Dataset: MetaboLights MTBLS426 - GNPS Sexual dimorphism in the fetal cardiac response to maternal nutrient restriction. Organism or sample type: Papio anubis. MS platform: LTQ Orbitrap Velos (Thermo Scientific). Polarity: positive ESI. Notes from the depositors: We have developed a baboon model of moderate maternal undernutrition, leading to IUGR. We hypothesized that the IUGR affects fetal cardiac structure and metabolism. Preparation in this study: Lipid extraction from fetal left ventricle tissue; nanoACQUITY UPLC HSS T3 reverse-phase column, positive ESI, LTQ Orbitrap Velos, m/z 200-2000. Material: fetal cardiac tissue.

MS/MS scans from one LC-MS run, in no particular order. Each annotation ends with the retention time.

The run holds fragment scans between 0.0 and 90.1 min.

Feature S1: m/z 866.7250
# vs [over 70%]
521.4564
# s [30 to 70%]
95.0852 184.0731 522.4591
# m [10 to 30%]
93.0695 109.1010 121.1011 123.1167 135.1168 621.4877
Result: triacylglycerol; TG 52:7; C55H92O6; [M+NH4]+. Sum composition; the individual chains are not resolved. It comes off at 68.19 min.
Assigned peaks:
- 93.0695: C7H9+
- 95.0852: C7H11+
- 109.1010: C8H13+
- 121.1011: C9H13+
- 123.1167: C9H15+
- 135.1168: C10H15+
- 521.4564: C33H61O4+
- 621.4877: C41H65O4+

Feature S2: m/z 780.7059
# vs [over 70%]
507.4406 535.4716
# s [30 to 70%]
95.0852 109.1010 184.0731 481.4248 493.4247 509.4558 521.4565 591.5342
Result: triacylglycerol; TG 45:1; C48H90O6; [M+NH4]+. It comes off at 69.13 min.
Assigned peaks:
- 95.0852: C7H11+
- 109.1010: C8H13+
- 481.4248: C30H57O4+
- 493.4247: C31H57O4+
- 507.4406: C32H59O4+
- 509.4558: C32H61O4+
- 521.4565: C33H61O4+
- 535.4716: C34H63O4+
- 591.5342: C38H71O4+

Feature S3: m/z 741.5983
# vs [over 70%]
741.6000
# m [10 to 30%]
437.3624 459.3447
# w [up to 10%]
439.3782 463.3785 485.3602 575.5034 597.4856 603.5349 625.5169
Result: Ion C45H82NaO6+, likely [M+Na]+ of C45H82O6; structure open. Class: Glycerolipids. It comes off at 66.46 min.
Assigned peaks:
- 437.3624: C27H49O4+
- 439.3782: C27H51O4+
- 463.3785: C29H51O4+
- 485.3602: C29H50NaO4+
- 575.5034: C37H67O4+
- 597.4856: C37H66NaO4+
- 603.5349: C39H71O4+
- 625.5169: C39H70NaO4+
- 741.6000: precursor

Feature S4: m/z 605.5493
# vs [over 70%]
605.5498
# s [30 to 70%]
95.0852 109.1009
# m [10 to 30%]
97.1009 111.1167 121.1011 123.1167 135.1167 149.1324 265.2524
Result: Composition C39H73O4+; not identified further. It comes off at 68.67 min.
Assigned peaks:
- 95.0852: C7H11+
- 97.1009: C7H13+
- 109.1009: C8H13+
- 111.1167: C8H15+
- 121.1011: C9H13+
- 123.1167: C9H15+
- 135.1167: C10H15+
- 149.1324: C11H17+
- 265.2524: C18H33O+
- 605.5498: precursor

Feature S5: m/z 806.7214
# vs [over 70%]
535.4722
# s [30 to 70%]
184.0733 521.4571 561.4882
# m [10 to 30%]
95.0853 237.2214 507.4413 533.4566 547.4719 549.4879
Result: Level 3: TG 47:2 | C50H92O6 | [M+NH4]+. It comes off at 69.09 min.
Assigned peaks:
- 95.0853: C7H11+
- 237.2214: C16H29O+
- 507.4413: C32H59O4+
- 521.4571: C33H61O4+
- 533.4566: C34H61O4+
- 535.4722: C34H63O4+
- 547.4719: C35H63O4+
- 549.4879: C35H65O4+
- 561.4882: C36H65O4+

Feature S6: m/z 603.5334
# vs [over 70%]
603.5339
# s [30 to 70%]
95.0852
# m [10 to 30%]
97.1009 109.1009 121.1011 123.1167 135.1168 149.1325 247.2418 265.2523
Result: Ion C39H71O4+, likely [M+H-H2O]+ of C39H72O5; structure open. It comes off at 67.56 min.
Assigned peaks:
- 95.0852: C7H11+
- 97.1009: C7H13+
- 109.1009: C8H13+
- 121.1011: C9H13+
- 123.1167: C9H15+
- 135.1168: C10H15+
- 149.1325: C11H17+
- 247.2418: C18H31+
- 265.2523: C18H33O+
- 603.5339: precursor

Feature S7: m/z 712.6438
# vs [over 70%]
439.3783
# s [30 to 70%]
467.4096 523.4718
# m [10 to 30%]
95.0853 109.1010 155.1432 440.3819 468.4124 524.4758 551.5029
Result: Level 3: TG 40:0 | C43H82O6 | [M+NH4]+. Only the total of carbons and double bonds is known. It comes off at 67.30 min.
Assigned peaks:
- 95.0853: C7H11+
- 109.1010: C8H13+
- 155.1432: C10H19O+
- 439.3783: C27H51O4+
- 467.4096: C29H55O4+
- 523.4718: C33H63O4+
- 551.5029: C35H67O4+

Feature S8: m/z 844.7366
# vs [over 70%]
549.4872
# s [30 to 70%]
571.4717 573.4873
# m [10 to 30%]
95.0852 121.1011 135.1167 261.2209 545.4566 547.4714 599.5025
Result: Lipid: TG 50:4 (C53H94O6, [M+NH4]+). Sum composition; the individual chains are not resolved. It comes off at 69.20 min.
Assigned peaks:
- 95.0852: C7H11+
- 121.1011: C9H13+
- 135.1167: C10H15+
- 261.2209: C18H29O+
- 545.4566: C35H61O4+
- 547.4714: C35H63O4+
- 549.4872: C35H65O4+
- 571.4717: C37H63O4+
- 573.4873: C37H65O4+
- 599.5025: C39H67O4+

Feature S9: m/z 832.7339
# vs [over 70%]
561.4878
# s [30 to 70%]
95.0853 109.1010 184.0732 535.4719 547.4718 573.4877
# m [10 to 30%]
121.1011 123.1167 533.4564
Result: [M+NH4]+ of TG 49:3, C52H94O6 (rule-based lipid annotation). Sum composition; the individual chains are not resolved. It comes off at 69.28 min.
Assigned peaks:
- 95.0853: C7H11+
- 109.1010: C8H13+
- 121.1011: C9H13+
- 123.1167: C9H15+
- 533.4564: C34H61O4+
- 535.4719: C34H63O4+
- 547.4718: C35H63O4+
- 561.4878: C36H65O4+
- 573.4877: C37H65O4+

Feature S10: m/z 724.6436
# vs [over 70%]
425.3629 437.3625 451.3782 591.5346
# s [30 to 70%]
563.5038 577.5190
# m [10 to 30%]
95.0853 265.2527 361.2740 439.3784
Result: Lipid: TG 41:1 (C44H82O6, [M+NH4]+). Only the total of carbons and double bonds is known. It comes off at 66.97 min.
Assigned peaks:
- 95.0853: C7H11+
- 265.2527: C18H33O+
- 361.2740: C23H37O3+
- 425.3629: C26H49O4+
- 437.3625: C27H49O4+
- 439.3784: C27H51O4+
- 451.3782: C28H51O4+
- 563.5038: C36H67O4+
- 577.5190: C37H69O4+
- 591.5346: C38H71O4+

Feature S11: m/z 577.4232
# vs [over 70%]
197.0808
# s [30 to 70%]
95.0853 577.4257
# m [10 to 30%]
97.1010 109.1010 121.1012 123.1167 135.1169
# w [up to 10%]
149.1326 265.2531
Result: Composition C38H57O4+; not identified further. It comes off at 69.32 min.
Assigned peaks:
- 95.0853: C7H11+
- 97.1010: C7H13+
- 109.1010: C8H13+
- 121.1012: C9H13+
- 123.1167: C9H15+
- 135.1169: C10H15+
- 149.1326: C11H17+
- 197.0808: C10H13O4+
- 265.2531: C18H33O+
- 577.4257: precursor

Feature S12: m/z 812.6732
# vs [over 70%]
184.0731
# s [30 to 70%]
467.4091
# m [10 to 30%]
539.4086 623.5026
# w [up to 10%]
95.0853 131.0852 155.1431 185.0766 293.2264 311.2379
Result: Lipid: TG 48:6 (C51H86O6, [M+NH4]+). It comes off at 67.12 min.
Assigned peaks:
- 95.0853: C7H11+
- 155.1431: C10H19O+
- 467.4091: C29H55O4+
- 539.4086: C35H55O4+
- 623.5026: C41H67O4+

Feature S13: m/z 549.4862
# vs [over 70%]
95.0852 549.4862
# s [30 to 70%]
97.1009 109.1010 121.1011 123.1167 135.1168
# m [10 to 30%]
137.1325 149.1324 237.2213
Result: Ion C35H65O4+, likely [M+H-H2O]+ of C35H66O5; structure open. It comes off at 68.62 min.
Assigned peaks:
- 95.0852: C7H11+
- 97.1009: C7H13+
- 109.1010: C8H13+
- 121.1011: C9H13+
- 123.1167: C9H15+
- 135.1168: C10H15+
- 137.1325: C10H17+
- 149.1324: C11H17+
- 237.2213: C16H29O+
- 549.4862: precursor

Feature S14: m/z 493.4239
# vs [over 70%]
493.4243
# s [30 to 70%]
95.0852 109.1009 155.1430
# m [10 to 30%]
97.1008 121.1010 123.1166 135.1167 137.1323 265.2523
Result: Composition C31H57O4+; not identified further. It comes off at 68.55 min.
Assigned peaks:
- 95.0852: C7H11+
- 97.1008: C7H13+
- 109.1009: C8H13+
- 121.1010: C9H13+
- 123.1166: C9H15+
- 135.1167: C10H15+
- 137.1323: C10H17+
- 155.1430: C10H19O+
- 265.2523: C18H33O+
- 493.4243: precursor

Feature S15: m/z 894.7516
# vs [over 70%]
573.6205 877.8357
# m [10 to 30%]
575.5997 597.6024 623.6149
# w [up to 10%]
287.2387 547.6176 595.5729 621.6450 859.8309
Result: Composition C57H100NO6+; not identified further. It comes off at 68.92 min.
Assigned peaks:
- 547.6176: C39H79+
- 623.6149: C44H79O+

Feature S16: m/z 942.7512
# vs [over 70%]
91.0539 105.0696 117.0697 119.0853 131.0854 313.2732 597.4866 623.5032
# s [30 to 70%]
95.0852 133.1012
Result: Level 3: TG 58:11 | C61H96O6 | [M+NH4]+. Sum composition; the individual chains are not resolved. It comes off at 68.48 min.
Assigned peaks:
- 91.0539: C7H7+
- 95.0852: C7H11+
- 105.0696: C8H9+
- 117.0697: C9H9+
- 119.0853: C9H11+
- 131.0854: C10H11+
- 133.1012: C10H13+
- 313.2732: C19H37O3+
- 597.4866: C39H65O4+
- 623.5032: C41H67O4+

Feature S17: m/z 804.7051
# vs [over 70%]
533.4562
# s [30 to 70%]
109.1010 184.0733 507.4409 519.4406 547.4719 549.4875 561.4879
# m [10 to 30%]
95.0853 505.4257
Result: Level 3: TG 47:3 | C50H90O6 | [M+NH4]+. Sum composition; the individual chains are not resolved. It comes off at 68.27 min.
Assigned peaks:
- 95.0853: C7H11+
- 109.1010: C8H13+
- 505.4257: C32H57O4+
- 507.4409: C32H59O4+
- 519.4406: C33H59O4+
- 533.4562: C34H61O4+
- 547.4719: C35H63O4+
- 549.4875: C35H65O4+
- 561.4879: C36H65O4+
